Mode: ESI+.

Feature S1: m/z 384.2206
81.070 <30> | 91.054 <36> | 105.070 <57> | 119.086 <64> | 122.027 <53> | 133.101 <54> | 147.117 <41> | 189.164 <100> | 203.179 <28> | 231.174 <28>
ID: Likely formula C20H33NO4S ([M+H]+, ion C20H34NO4S+). Confidence 0.72. It comes off at 5.2 min.
Assigned peaks: 81.070: C6H9+; 91.054: C7H7+; 105.070: C8H9+; 119.086: C9H11+; 122.027: C3H8NO2S+; 133.101: C10H13+; 147.117: C11H15+; 189.164: C14H21+; 203.179: C15H23+; 231.174: C16H23O+

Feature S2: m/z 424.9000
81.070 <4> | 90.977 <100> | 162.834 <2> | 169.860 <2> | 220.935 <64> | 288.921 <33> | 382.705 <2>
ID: Unknown. It comes off at 5.2 min.

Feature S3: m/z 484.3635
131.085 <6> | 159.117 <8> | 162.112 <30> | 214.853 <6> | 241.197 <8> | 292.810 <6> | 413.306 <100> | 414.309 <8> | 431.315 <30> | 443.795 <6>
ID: Composition C27H50NO6+; not identified further. Confidence 0.98. It comes off at 5.2 min.
Assigned peaks: 131.085: C10H11+; 159.117: C12H15+; 162.112: C7H16NO3+; 413.306: C27H41O3+; 431.315: C27H43O4+

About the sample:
Organism: Homo sapiens
MS platform: Q Exactive
Preparation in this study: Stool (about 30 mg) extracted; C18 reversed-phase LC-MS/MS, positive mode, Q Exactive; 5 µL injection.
Run details: material: feces; clinical group: inflammatory bowel disease; method: C18 reversed-phase, positive mode, Q Exactive
Dataset: SEED - Hyperbaric
MassIVE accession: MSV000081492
